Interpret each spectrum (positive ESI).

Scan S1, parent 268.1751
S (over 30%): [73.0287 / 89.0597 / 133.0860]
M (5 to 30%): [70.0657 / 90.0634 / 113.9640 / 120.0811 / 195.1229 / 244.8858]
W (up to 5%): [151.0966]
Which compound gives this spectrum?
Ion C11H26NO6+, likely [M+NH4]+ of C11H22O6; structure open. Estimated probability 0.96. Retention time: 1.3 min.
Ranked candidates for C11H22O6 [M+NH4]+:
- CCOCCOCCOCCOCCOC=O (in silico), p=10%
- 3-[2-[2-[2-(2-hydroxyethoxy)ethoxy]ethoxy]ethoxy]propanal, O=CCCOCCOCCOCCOCCO, p=9%
- 2-[2-[2-[2-(oxiran-2-ylmethoxy)ethoxy]ethoxy]ethoxy]ethanol, OCCOCCOCCOCCOCC1CO1, p=4%
- not listed, p=77%

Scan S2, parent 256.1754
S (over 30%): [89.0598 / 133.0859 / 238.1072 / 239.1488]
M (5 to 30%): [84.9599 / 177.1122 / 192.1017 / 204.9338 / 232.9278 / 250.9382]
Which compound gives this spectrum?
The ion is C10H26NO6+. This ion alone may not settle the call. Estimated probability 0.96. Retention time: 1.4 min.

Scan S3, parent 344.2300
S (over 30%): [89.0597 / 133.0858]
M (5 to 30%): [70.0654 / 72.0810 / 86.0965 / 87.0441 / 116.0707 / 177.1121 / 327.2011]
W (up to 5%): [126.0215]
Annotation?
The ion is C14H34NO8+. Likely class: Organooxygen compounds. Estimated probability 1.00. Retention time: 1.4 min.

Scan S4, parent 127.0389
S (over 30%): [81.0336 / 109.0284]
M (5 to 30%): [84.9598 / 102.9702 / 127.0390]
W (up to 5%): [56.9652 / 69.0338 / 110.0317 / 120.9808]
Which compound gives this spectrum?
The ion is C6H7O3+. Estimated probability 1.00. Retention time: 1.4 min.

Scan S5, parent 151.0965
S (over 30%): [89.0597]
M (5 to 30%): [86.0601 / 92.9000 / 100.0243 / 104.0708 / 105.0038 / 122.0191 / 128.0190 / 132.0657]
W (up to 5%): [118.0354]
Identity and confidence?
Ion C6H15O4+, likely [M+H]+ of C6H14O4; structure open. Likely class: Organooxygen compounds. Estimated probability 0.97. Retention time: 1.5 min.
Ranked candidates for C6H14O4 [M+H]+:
- Triethylene glycol, OCCOCCOCCO, p=56%
- not listed, p=44%

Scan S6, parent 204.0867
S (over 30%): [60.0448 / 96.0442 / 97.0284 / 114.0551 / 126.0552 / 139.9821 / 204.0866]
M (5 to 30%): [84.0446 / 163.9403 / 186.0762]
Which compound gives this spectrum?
The ion is C8H14NO5+. Estimated probability 0.99. Retention time: 1.5 min.

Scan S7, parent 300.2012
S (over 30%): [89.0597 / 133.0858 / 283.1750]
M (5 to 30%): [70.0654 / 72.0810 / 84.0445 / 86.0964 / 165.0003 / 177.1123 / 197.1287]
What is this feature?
The ion is C12H30NO7+. Estimated probability 1.00. Retention time: 1.5 min.

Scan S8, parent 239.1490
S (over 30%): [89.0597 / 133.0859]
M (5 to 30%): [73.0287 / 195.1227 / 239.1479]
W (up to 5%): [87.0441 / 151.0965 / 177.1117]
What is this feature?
The ion is C10H23O6+. Likely class: Organooxygen compounds. Estimated probability 1.00. Retention time: 1.6 min.

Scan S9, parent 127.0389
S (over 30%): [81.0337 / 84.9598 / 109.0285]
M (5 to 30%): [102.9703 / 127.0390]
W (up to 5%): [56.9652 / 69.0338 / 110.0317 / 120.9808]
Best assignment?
The ion is C6H7O3+. Estimated probability 1.00. Retention time: 1.6 min.

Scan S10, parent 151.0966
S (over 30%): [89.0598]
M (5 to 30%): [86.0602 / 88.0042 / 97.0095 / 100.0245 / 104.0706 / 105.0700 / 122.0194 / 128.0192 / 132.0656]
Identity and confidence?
Ion C6H15O4+, likely [M+H]+ of C6H14O4; structure open. Estimated probability 0.96. Retention time: 1.7 min.
Ranked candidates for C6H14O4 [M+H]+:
- Triethylene glycol, OCCOCCOCCO, p=56%
- not listed, p=44%

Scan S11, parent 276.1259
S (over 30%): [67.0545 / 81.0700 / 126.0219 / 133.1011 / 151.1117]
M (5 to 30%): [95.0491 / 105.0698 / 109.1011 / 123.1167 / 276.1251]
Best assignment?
The ion is C12H22NO4S+. Likely class: Fatty Acyls. Estimated probability 1.00. Retention time: 1.8 min.

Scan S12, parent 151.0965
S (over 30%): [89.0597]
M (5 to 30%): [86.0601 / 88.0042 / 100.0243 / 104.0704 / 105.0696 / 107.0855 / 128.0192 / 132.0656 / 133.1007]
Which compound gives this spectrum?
Ion C6H15O4+, likely [M+H]+ of C6H14O4; structure open. Estimated probability 0.93. Retention time: 1.9 min.
Ranked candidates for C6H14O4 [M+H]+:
- Triethylene glycol, OCCOCCOCCO, p=54%
- not listed, p=46%

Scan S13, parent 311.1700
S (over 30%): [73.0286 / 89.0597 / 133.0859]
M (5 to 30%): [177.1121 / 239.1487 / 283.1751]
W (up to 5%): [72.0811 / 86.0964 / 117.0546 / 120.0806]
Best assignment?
Ion C13H27O8+, likely [M+H]+ of C13H26O8; structure open. Likely class: Carboxylic acids and derivatives. Estimated probability 0.98. Retention time: 1.9 min.
Ranked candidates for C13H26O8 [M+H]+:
- O=COCCOCCOCCOCCOCCOCCO, p=58%
- O=C(O)CCOCCOCCOCCOCCOCCO, p=3%
- not listed, p=39%

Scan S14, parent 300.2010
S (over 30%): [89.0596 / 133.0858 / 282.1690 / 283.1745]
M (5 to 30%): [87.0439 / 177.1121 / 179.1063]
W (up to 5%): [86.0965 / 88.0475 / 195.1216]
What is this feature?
Best structure, with high confidence: Hexaethylene glycol, OCCOCCOCCOCCOCCOCCO (C12H26O7, [M+NH4]+). Likely class: Organooxygen compounds. Estimated probability 0.92. Retention time: 2.2 min.
Ranked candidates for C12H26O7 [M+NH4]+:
- Hexaethylene glycol, OCCOCCOCCOCCOCCOCCO, p=92%
- not listed, p=8%

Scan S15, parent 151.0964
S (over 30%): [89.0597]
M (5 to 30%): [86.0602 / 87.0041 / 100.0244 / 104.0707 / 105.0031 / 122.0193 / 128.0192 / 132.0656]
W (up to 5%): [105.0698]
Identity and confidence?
Ion C6H15O4+, likely [M+H]+ of C6H14O4; structure open. Estimated probability 0.95. Retention time: 2.3 min.
Ranked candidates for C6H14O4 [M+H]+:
- Triethylene glycol, OCCOCCOCCO, p=55%
- not listed, p=45%

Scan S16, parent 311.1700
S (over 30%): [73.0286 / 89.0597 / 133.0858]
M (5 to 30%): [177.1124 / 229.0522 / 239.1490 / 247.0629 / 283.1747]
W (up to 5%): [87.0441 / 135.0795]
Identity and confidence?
Ion C13H27O8+, likely [M+H]+ of C13H26O8; structure open. Likely class: Carboxylic acids and derivatives. Estimated probability 0.98. Retention time: 2.3 min.
Ranked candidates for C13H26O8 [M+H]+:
- O=COCCOCCOCCOCCOCCOCCO, p=58%
- O=C(O)CCOCCOCCOCCOCCOCCO, p=3%
- not listed, p=39%

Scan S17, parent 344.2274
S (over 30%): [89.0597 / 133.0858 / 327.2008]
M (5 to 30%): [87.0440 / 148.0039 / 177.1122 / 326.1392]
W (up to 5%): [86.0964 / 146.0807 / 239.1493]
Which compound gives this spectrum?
Best structure, with high confidence: heptaethylene glycol, OCCOCCOCCOCCOCCOCCOCCO (C14H30O8, [M+NH4]+). Likely class: Organooxygen compounds. Estimated probability 0.94. Retention time: 2.3 min.
Ranked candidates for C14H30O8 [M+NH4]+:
- heptaethylene glycol, OCCOCCOCCOCCOCCOCCOCCO, p=94%
- not listed, p=6%

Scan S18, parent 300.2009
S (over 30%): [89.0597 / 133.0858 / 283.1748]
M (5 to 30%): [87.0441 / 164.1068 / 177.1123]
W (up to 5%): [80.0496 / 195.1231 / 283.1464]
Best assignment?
Best structure, with high confidence: Hexaethylene glycol, OCCOCCOCCOCCOCCOCCO (C12H26O7, [M+NH4]+). Likely class: Organooxygen compounds. Estimated probability 0.94. Retention time: 2.3 min.
Ranked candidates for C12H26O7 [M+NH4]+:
- Hexaethylene glycol, OCCOCCOCCOCCOCCOCCO, p=94%
- not listed, p=6%

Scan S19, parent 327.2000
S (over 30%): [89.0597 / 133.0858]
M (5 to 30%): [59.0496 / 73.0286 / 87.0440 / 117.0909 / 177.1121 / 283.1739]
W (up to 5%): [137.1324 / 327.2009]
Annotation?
Best structure, with high confidence: heptaethylene glycol, OCCOCCOCCOCCOCCOCCOCCO (C14H30O8, [M+H]+). Likely class: Organooxygen compounds. Estimated probability 0.92. Retention time: 2.5 min.
Ranked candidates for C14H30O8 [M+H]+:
- heptaethylene glycol, OCCOCCOCCOCCOCCOCCOCCO, p=92%
- not listed, p=8%

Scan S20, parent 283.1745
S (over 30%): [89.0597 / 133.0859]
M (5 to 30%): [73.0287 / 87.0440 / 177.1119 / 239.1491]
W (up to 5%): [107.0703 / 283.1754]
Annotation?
Hexaethylene glycol, C12H26O7, [M+H]+, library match (level 2). SMILES OCCOCCOCCOCCOCCOCCO. (Organic oxygen compounds > Organooxygen compounds). Retention time: 2.5 min.

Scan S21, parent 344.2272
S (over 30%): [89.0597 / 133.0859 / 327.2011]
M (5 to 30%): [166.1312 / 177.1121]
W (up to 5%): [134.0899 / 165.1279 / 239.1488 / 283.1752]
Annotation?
Best structure, with high confidence: heptaethylene glycol, OCCOCCOCCOCCOCCOCCOCCO (C14H30O8, [M+NH4]+). Likely class: Organooxygen compounds. Estimated probability 0.96. Retention time: 2.6 min.
Ranked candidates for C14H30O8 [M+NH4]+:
- heptaethylene glycol, OCCOCCOCCOCCOCCOCCOCCO, p=96%
- not listed, p=4%

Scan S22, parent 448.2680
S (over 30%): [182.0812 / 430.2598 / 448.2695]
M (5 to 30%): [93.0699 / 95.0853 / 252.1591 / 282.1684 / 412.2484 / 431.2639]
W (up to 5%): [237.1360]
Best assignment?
The ion is C25H38NO6+. Likely class: Prenol lipids. Estimated probability 1.00. Retention time: 2.6 min.

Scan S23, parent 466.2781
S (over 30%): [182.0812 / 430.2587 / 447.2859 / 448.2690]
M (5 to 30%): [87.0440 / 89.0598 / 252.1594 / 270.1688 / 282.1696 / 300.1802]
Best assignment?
Ion C25H40NO7+, likely [M+H]+ of C25H39NO7; structure open. Estimated probability 0.93. Retention time: 2.6 min.

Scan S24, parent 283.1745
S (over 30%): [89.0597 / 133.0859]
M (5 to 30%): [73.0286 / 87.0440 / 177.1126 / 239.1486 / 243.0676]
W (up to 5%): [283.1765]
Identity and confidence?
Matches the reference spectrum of Hexaethylene glycol. Formula C12H26O7, ion [M+H]+, structure OCCOCCOCCOCCOCCOCCO. Belongs to Organooxygen compounds. Retention time: 2.7 min.

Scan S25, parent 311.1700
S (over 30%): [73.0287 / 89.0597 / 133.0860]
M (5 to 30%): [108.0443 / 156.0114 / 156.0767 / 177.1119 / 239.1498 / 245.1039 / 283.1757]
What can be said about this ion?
Ion C13H27O8+, likely [M+H]+ of C13H26O8; structure open. Likely class: Carboxylic acids and derivatives. Estimated probability 0.95. Retention time: 2.8 min.
Ranked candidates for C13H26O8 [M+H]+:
- O=COCCOCCOCCOCCOCCOCCO, p=57%
- O=C(O)CCOCCOCCOCCOCCOCCO, p=3%
- not listed, p=40%

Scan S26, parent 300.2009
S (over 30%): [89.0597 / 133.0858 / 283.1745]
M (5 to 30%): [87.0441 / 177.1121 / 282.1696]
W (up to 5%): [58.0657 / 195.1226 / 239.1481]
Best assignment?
Best structure, with high confidence: Hexaethylene glycol, OCCOCCOCCOCCOCCOCCO (C12H26O7, [M+NH4]+). Likely class: Organooxygen compounds. Estimated probability 0.93. Retention time: 2.9 min.
Ranked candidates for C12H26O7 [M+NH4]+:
- Hexaethylene glycol, OCCOCCOCCOCCOCCOCCO, p=93%
- not listed, p=7%

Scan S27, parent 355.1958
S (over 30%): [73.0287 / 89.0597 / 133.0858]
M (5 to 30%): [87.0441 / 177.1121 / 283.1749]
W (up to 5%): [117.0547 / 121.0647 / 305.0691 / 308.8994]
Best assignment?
Ion C15H31O9+, likely [M+H]+ of C15H30O9; structure open. Likely class: Carboxylic acids and derivatives. Estimated probability 0.98. Retention time: 2.9 min.
Ranked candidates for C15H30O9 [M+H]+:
- O=COCCOCCOCCOCCOCCOCCOCCO (in silico), p=22%
- not listed, p=78%

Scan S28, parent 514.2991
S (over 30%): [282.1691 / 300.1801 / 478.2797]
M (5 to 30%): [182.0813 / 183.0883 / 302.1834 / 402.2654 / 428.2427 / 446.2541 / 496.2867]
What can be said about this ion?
Ion C26H44NO9+, likely [M+H]+ of C26H43NO9; structure open. Estimated probability 0.97. Retention time: 2.9 min.

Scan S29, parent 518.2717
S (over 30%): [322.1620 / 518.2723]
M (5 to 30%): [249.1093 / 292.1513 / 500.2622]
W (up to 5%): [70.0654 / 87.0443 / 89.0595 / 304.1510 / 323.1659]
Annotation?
Ion C26H41NNaO8+, likely [M+Na]+ of C26H41NO8; structure open. Estimated probability 0.91. Retention time: 2.9 min.

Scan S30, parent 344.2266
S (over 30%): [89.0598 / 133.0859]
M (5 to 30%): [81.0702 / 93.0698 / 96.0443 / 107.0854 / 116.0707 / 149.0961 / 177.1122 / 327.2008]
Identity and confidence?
Best structure, with high confidence: heptaethylene glycol, OCCOCCOCCOCCOCCOCCOCCO (C14H30O8, [M+NH4]+). Likely class: Organooxygen compounds. Estimated probability 0.91. Retention time: 2.9 min.
Ranked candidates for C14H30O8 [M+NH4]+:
- heptaethylene glycol, OCCOCCOCCOCCOCCOCCOCCO, p=91%
- not listed, p=9%

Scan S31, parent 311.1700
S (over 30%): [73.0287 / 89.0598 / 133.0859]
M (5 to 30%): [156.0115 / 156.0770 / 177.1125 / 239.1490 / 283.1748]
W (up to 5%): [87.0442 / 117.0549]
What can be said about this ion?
Ion C13H27O8+, likely [M+H]+ of C13H26O8; structure open. Likely class: Carboxylic acids and derivatives. Estimated probability 0.98. Retention time: 3.0 min.
Ranked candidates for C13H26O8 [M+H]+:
- O=COCCOCCOCCOCCOCCOCCO, p=58%
- O=C(O)CCOCCOCCOCCOCCOCCO, p=3%
- not listed, p=39%

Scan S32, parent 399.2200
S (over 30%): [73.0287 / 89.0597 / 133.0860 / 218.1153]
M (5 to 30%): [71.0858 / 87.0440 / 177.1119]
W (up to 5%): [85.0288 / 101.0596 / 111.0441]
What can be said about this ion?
Ion C17H35O10+, likely [M+H]+ of C17H34O10; structure open. Estimated probability 0.91. Retention time: 3.0 min.
Ranked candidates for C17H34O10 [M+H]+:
- O=COCCOCCOCCOCCOCCOCCOCCOCCO (in silico), p=17%
- O=C(O)CCOCCOCCOCCOCCOCCOCCOCCO, p=15%
- not listed, p=68%

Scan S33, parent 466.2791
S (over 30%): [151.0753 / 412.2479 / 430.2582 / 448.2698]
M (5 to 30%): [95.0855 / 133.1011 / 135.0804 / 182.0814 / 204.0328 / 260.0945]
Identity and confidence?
Ion C25H40NO7+, likely [M+H]+ of C25H39NO7; structure open. Estimated probability 0.94. Retention time: 3.1 min.

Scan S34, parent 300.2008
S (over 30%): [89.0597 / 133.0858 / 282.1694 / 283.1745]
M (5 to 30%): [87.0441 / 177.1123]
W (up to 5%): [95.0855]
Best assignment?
Best structure, with high confidence: Hexaethylene glycol, OCCOCCOCCOCCOCCOCCO (C12H26O7, [M+NH4]+). Likely class: Organooxygen compounds. Estimated probability 0.92. Retention time: 3.1 min.
Ranked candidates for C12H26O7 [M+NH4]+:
- Hexaethylene glycol, OCCOCCOCCOCCOCCOCCO, p=92%
- not listed, p=8%

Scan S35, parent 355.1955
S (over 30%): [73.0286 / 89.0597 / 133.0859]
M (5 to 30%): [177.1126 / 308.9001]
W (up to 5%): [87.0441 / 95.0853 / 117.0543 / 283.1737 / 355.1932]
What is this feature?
Ion C15H31O9+, likely [M+H]+ of C15H30O9; structure open. Likely class: Carboxylic acids and derivatives. Estimated probability 0.98. Retention time: 3.1 min.
Ranked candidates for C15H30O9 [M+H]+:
- O=COCCOCCOCCOCCOCCOCCOCCO (in silico), p=22%
- not listed, p=78%

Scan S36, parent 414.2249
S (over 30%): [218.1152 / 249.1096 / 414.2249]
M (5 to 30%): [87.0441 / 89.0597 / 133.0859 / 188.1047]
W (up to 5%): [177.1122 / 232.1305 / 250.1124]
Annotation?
Ion C22H33NNaO5+, likely [M+Na]+ of C22H33NO5; structure open. Estimated probability 0.92. Retention time: 3.1 min.

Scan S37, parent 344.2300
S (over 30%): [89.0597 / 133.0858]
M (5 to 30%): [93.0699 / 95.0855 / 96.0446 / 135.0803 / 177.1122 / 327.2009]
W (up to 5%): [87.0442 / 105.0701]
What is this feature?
Best structure, with high confidence: heptaethylene glycol, OCCOCCOCCOCCOCCOCCOCCO (C14H30O8, [M+NH4]+). Likely class: Organooxygen compounds. Estimated probability 0.93. Retention time: 3.1 min.
Ranked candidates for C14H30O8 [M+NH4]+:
- heptaethylene glycol, OCCOCCOCCOCCOCCOCCOCCO, p=93%
- not listed, p=7%

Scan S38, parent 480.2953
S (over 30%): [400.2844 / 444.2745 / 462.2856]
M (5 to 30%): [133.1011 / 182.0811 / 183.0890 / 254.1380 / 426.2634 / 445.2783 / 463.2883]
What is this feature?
The ion is C26H42NO7+. Estimated probability 0.98. Retention time: 3.2 min.

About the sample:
Source given for the study: environmental samples
Acquired on: Q Exactive
Preparation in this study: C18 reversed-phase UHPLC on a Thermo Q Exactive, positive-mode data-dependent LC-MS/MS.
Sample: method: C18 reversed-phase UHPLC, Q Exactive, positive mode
Study: EMP 500 Metabolomics
Tags: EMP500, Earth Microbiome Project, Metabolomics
